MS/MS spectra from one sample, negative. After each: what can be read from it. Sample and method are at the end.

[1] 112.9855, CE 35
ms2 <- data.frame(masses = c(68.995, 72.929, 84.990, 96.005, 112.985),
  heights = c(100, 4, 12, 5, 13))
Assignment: Composition C2F3O2-; not identified further. Class: Carboxylic acids and derivatives. It comes off at 11.6 min.
Annotated peaks: 68.995 CF3-; 84.990 CF3O-; 112.985 C2F3O2- precursor

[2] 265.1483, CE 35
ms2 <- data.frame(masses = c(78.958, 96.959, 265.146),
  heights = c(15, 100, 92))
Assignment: Dodecyl sulfate, CCCCCCCCCCCCOS(=O)(=O)O or a close isomer (C12H26O4S, [M-H]-). Class: Organic sulfuric acids and derivatives. It comes off at 11.6 min.
Annotated peaks: 96.959 HO4S-; 265.146 C12H25O4S- precursor
Candidates for C12H26O4S [M-H]-, with the chance of each: Dodecyl sulfate, CCCCCCCCCCCCOS(=O)(=O)O 90%; something else 10%

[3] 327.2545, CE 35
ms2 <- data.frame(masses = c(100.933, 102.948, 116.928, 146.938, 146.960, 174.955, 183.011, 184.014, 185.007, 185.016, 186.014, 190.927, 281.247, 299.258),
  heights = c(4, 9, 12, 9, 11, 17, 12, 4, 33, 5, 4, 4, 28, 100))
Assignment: Composition C19H35O4-; not identified further. Class: Fatty Acyls. It comes off at 11.6 min.
Annotated peaks: 281.247 C18H33O2-; 299.258 C18H35O3-

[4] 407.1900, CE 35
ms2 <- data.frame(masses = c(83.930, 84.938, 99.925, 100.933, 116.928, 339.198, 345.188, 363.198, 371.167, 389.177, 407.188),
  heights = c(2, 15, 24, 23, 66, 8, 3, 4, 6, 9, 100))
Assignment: No annotation. It comes off at 11.7 min.

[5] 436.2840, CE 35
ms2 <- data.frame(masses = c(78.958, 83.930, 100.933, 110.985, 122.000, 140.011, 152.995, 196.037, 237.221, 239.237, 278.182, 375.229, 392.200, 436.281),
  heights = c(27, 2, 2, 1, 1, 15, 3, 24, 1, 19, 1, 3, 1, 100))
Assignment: Composition C21H43NO6P-; not identified further. Class: Glycerophospholipids. It comes off at 11.7 min.
Annotated peaks: 78.958 O3P-; 110.985 CH4O4P-; 122.000 C2H5NO3P-; 140.011 C2H7NO4P-; 152.995 C3H6O5P-; 196.037 C5H11NO5P-; 239.237 C16H31O-; 375.229 C19H36O5P-; 436.281 C21H43NO6P- precursor

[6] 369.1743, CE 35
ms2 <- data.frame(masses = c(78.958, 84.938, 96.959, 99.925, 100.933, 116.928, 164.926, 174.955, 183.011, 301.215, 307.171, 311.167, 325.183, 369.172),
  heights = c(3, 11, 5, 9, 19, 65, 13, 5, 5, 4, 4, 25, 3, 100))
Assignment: Not annotated. It comes off at 11.7 min.

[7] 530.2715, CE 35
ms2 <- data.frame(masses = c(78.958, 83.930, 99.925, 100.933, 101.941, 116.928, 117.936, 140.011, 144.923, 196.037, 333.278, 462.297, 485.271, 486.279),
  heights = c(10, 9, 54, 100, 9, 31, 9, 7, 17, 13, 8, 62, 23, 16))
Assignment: No confident match or formula. It comes off at 11.7 min.

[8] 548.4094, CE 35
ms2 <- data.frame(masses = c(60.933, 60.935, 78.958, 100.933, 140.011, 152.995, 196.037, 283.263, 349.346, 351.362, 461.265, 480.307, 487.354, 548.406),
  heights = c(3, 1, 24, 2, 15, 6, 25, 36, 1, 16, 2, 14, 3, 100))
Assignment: Composition C29H59NO6P-; not identified further. Class: Glycerophospholipids. It comes off at 11.7 min.
Annotated peaks: 78.958 O3P-; 140.011 C2H7NO4P-; 152.995 C3H6O5P-; 196.037 C5H11NO5P-; 283.263 C18H35O2-; 351.362 C24H47O-; 487.354 C27H52O5P-; 548.406 C29H59NO6P- precursor

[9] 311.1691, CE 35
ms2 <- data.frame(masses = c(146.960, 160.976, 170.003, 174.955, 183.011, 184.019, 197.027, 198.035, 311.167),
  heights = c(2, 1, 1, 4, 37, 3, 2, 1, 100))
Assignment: Composition C17H27O3S-; not identified further. Class: Benzene and substituted derivatives. It comes off at 11.7 min.
Annotated peaks: 183.011 C8H7O3S-; 197.027 C9H9O3S-; 311.167 C17H27O3S- precursor

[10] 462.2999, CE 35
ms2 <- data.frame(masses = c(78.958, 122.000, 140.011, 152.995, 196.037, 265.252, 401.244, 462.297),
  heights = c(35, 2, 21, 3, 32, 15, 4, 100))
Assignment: Composition C23H45NO6P-; not identified further. Class: Glycerophospholipids. It comes off at 11.7 min.
Annotated peaks: 78.958 O3P-; 122.000 C2H5NO3P-; 140.011 C2H7NO4P-; 152.995 C3H6O5P-; 196.037 C5H11NO5P-; 265.252 C18H33O-; 401.244 C21H38O5P-; 462.297 C23H45NO6P- precursor

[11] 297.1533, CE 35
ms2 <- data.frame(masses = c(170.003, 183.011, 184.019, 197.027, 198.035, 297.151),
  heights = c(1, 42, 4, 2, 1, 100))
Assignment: Composition C16H25O3S-; not identified further. Class: Benzene and substituted derivatives. It comes off at 11.7 min.
Annotated peaks: 183.011 C8H7O3S-; 197.027 C9H9O3S-; 297.151 C16H25O3S- precursor

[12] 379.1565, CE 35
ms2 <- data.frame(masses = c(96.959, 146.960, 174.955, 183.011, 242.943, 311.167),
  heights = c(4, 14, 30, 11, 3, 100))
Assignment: Ion C18H28NaO5S-, likely [M-H+HCOONa]- of C17H28O3S; structure open. Class: Benzene and substituted derivatives. Another ion of the same compound would help confirm this. It comes off at 11.7 min.
Annotated peaks: 183.011 C8H7O3S-; 311.167 C17H27O3S-

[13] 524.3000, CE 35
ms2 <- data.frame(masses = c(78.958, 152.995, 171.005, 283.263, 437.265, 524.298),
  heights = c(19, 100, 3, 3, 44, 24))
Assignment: LPS 18:0, C24H48NO9P, [M-H]- (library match). (lysophosphatidylserine). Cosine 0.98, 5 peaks. It comes off at 11.8 min.
Annotated peaks: 78.958 O3P-; 152.995 C3H6O5P-; 171.005 C3H8O6P-; 283.263 C18H35O2-; 437.265 C21H42O7P-; 524.298 C24H47NO9P- precursor

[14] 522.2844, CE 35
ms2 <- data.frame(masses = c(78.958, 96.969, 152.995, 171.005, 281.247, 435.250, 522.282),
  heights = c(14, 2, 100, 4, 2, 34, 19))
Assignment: [M-H]- of LPS 18:1, C24H46NO9P; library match, given at the level the spectrum supports. Double-bond position and branching are not determined. Class: lysophosphatidylserine. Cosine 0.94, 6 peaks. It comes off at 11.8 min.
Annotated peaks: 78.958 O3P-; 96.969 H2O4P-; 152.995 C3H6O5P-; 171.005 C3H8O6P-; 281.247 C18H33O2-; 435.250 C21H40O7P-; 522.282 C24H45NO9P- precursor

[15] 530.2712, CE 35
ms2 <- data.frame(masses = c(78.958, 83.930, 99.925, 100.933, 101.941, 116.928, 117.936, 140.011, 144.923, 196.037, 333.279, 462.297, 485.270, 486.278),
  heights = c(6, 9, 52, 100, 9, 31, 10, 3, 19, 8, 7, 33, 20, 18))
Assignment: No annotation. It comes off at 11.8 min.

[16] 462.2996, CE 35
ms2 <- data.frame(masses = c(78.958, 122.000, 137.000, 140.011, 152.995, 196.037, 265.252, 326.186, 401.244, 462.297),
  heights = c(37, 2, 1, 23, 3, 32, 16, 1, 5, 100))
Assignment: Composition C23H45NO6P-; not identified further. Class: Glycerophospholipids. It comes off at 11.8 min.
Annotated peaks: 78.958 O3P-; 122.000 C2H5NO3P-; 140.011 C2H7NO4P-; 152.995 C3H6O5P-; 196.037 C5H11NO5P-; 265.252 C18H33O-; 401.244 C21H38O5P-; 462.297 C23H45NO6P- precursor

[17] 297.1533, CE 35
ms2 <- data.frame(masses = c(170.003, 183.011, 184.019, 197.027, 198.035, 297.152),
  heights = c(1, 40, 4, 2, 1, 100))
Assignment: Composition C16H25O3S-; not identified further. Class: Benzene and substituted derivatives. It comes off at 11.8 min.
Annotated peaks: 183.011 C8H7O3S-; 184.019 C8H8O3S-•; 197.027 C9H9O3S-; 297.152 C16H25O3S- precursor

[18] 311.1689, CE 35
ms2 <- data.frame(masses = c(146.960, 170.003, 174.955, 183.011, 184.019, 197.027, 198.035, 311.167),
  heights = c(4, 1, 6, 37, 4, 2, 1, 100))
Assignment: Ion C17H27O3S-, likely [M-H]- of C17H28O3S; structure open. Class: Benzene and substituted derivatives. It comes off at 11.8 min.
Annotated peaks: 183.011 C8H7O3S-; 197.027 C9H9O3S-; 311.167 C17H27O3S- precursor
Candidates for C17H28O3S [M-H]-, with the chance of each: 4-undecan-3-ylbenzenesulfonic acid, CCCCCCCCC(CC)c1ccc(S(=O)(=O)O)cc1 12%; 4-undecan-6-ylbenzenesulfonic acid, CCCCCC(CCCCC)c1ccc(S(=O)(=O)O)cc1 11%; 4-undecan-2-ylbenzenesulfonic acid, CCCCCCCCCC(C)c1ccc(S(=O)(=O)O)cc1 6%; C11-LAS, CCCCCCC(CCCC)c1ccc(S(=O)(=O)O)cc1 5%; something else 66%

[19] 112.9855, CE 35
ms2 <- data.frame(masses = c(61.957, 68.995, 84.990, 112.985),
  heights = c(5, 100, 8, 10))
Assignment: Composition C2F3O2-; not identified further. Class: Carboxylic acids and derivatives. It comes off at 11.8 min.
Annotated peaks: 68.995 CF3-; 84.990 CF3O-; 112.985 C2F3O2- precursor

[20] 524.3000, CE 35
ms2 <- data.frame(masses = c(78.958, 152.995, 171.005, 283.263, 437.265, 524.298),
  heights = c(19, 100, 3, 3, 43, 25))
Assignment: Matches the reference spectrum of LPS 18:0: C24H48NO9P, ion [M-H]-. (lysophosphatidylserine). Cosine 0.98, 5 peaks. It comes off at 11.8 min.
Annotated peaks: 78.958 O3P-; 152.995 C3H6O5P-; 171.005 C3H8O6P-; 283.263 C18H35O2-; 437.265 C21H42O7P-; 524.298 C24H47NO9P- precursor

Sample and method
Sample origin: Homo sapiens
Instrument: Thermo Fusion Tribrid Orbitrap
Study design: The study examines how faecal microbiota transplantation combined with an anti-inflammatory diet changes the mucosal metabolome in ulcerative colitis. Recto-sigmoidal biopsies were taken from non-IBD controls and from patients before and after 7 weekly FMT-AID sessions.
Sample: clinical group: ulcerative colitis; treatment: before FMT-AID; material: colon biopsy; factor: Pre-FMT; chromatography: Reversed phase; ACQUITY UPLC CSH C18 (100 x 1 mm, 1.7 um)
Project: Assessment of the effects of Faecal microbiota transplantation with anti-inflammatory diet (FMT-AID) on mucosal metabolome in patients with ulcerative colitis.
